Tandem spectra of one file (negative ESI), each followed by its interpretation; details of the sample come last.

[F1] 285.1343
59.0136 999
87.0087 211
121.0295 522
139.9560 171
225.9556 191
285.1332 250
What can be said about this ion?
Composition C14H21O6-; not identified further. It comes off at 1111 s. CE 30.
Assigned peaks: m/z 285.1332 C14H21O6- precursor; m/z 121.0295 C7H5O2-; m/z 87.0087 C3H3O3-; m/z 59.0136 C2H3O2-

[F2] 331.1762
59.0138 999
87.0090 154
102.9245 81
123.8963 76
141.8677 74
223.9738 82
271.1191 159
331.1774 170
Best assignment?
Composition C16H27O7-; not identified further. It comes off at 1111 s. CE 30.
Assigned peaks: m/z 331.1774 C16H27O7- precursor; m/z 271.1191 C13H19O6- loss of C3H8O; m/z 87.0090 C3H3O3-; m/z 59.0138 C2H3O2-

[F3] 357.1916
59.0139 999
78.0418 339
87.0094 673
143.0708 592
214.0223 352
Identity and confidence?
Composition C18H29O7-; not identified further. It comes off at 1111 s. CE 30.
Assigned peaks: m/z 143.0708 C7H11O3-; m/z 87.0094 C3H3O3-; m/z 59.0139 C2H3O2-

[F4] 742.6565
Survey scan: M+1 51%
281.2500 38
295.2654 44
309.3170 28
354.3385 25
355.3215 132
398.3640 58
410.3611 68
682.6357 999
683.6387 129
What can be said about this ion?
Lipid Cer 42:0;O4 (C42H85NO5, [M+CH3COO]-); chains and positions are not fixed. It comes off at 1112 s. CE 30.
Assigned peaks: m/z 682.6357 C42H84NO5- loss of C2H4O2; m/z 398.3640 C24H48NO3-; m/z 355.3215 C22H43O3-

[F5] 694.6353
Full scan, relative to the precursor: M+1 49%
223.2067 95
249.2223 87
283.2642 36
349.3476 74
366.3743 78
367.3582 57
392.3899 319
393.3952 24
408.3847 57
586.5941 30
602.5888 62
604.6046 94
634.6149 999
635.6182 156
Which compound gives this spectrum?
Level 3: C41H81NO3 | [M+CH3COO]- | Cer 41:1;O2 or isomer. (ceramide). It comes off at 1112 s. CE 30.
Assigned peaks: m/z 634.6149 C41H80NO3- loss of C2H4O2; m/z 604.6046 C40H78NO2- loss of C3H6O3; m/z 586.5941 C40H76NO-; m/z 392.3899 C26H50NO-; m/z 367.3582 C24H47O2-; m/z 366.3743 C24H48NO-; m/z 249.2223 C17H29O-; m/z 223.2067 C15H27O-

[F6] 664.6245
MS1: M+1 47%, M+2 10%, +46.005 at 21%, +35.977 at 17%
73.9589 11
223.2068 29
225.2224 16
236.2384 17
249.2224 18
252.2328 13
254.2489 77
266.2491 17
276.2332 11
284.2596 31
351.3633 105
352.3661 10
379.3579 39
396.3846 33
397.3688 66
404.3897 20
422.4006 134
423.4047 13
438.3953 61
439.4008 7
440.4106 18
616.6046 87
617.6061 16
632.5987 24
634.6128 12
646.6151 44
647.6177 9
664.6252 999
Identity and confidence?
Composition C42H82NO4-; not identified further. It comes off at 1112 s. CE 30.
Assigned peaks: m/z 664.6252 C42H82NO4- precursor; m/z 646.6151 C42H80NO3- loss of H2O; m/z 634.6128 C41H80NO3- loss of CH2O; m/z 632.5987 C41H78NO3- loss of CH4O; m/z 616.6046 C41H78NO2- loss of CH4O2; m/z 440.4106 C27H54NO3-; m/z 438.3953 C27H52NO3-; m/z 422.4006 C27H52NO2-; m/z 404.3897 C27H50NO-; m/z 397.3688 C25H49O3-; m/z 396.3846 C25H50NO2-; m/z 379.3579 C25H47O2-; m/z 351.3633 C24H47O-; m/z 284.2596 C17H34NO2-; m/z 276.2332 C18H30NO-; m/z 266.2491 C17H32NO-; m/z 254.2489 C16H32NO-; m/z 252.2328 C16H30NO-; m/z 249.2224 C17H29O-; m/z 236.2384 C16H30N-; m/z 225.2224 C15H29O-; m/z 223.2068 C15H27O-

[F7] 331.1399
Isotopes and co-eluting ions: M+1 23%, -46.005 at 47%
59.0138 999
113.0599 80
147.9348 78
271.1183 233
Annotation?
Composition C15H23O8-; not identified further. It comes off at 1113 s. CE 30.
Assigned peaks: m/z 271.1183 C13H19O6- loss of C2H4O2; m/z 113.0599 C6H9O2-; m/z 59.0138 C2H3O2-

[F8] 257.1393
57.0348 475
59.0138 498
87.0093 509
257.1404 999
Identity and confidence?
Composition C13H21O5-; not identified further. It comes off at 1113 s. CE 30.
Assigned peaks: m/z 257.1404 C13H21O5- precursor; m/z 87.0093 C3H3O3-; m/z 59.0138 C2H3O2-; m/z 57.0348 C3H5O-

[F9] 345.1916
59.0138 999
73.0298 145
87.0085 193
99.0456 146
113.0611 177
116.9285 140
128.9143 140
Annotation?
Composition C17H29O7-; not identified further. It comes off at 1113 s. CE 30.
Assigned peaks: m/z 113.0611 C6H9O2-; m/z 99.0456 C5H7O2-; m/z 87.0085 C3H3O3-; m/z 73.0298 C3H5O2-; m/z 59.0138 C2H3O2-

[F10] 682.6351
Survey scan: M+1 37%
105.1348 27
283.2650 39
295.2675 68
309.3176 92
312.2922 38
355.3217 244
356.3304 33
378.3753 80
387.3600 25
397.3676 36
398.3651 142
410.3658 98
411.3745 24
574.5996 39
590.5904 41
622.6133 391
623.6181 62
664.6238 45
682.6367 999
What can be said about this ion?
Composition C42H84NO5-; not identified further. Class: Sphingolipids. It comes off at 1114 s. CE 30.
Assigned peaks: m/z 682.6367 C42H84NO5- precursor; m/z 664.6238 C42H82NO4- loss of H2O; m/z 622.6133 C40H80NO3- loss of C2H4O2; m/z 398.3651 C24H48NO3-; m/z 397.3676 C25H49O3-; m/z 378.3753 C25H48NO-; m/z 355.3217 C22H43O3-; m/z 283.2650 C18H35O2-

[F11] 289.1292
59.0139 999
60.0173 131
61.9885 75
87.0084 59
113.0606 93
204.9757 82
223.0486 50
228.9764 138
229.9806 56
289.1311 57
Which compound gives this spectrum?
Composition C13H21O7-; not identified further. Another ion of the same compound would help confirm this. It comes off at 1114 s. CE 30.
Assigned peaks: m/z 289.1311 C13H21O7- precursor; m/z 113.0606 C6H9O2-; m/z 87.0084 C3H3O3-; m/z 59.0139 C2H3O2-

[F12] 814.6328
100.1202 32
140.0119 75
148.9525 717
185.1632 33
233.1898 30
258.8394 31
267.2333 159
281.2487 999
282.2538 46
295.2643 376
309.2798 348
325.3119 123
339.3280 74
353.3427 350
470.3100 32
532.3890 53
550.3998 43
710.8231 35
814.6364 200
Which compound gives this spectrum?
Composition C46H89NO8P-; not identified further. Class: Glycerophospholipids. It comes off at 1115 s. CE 30.
Assigned peaks: m/z 814.6364 C46H89NO8P- precursor; m/z 353.3427 C23H45O2-; m/z 325.3119 C21H41O2-; m/z 309.2798 C20H37O2-; m/z 295.2643 C19H35O2-; m/z 281.2487 C18H33O2-; m/z 267.2333 C17H31O2-; m/z 148.9525 C2NO5P-•; m/z 140.0119 C2H7NO4P-

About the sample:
Source: Caenorhabditis elegans
Mass spectrometer: Thermo Orbitrap ID-X Tribrid
Run details: material: whole worms (day 1 adults); genotype: wild type; time: day 1 adult; medium: NGM plates with OP50, 51 mM NaCl; method: negative mode lipidomics, C18; chromatography: Reversed phase; Thermo Accucore Vanquish C18+ UHPLC (100 x 2.1mm, 1.5um)
Project: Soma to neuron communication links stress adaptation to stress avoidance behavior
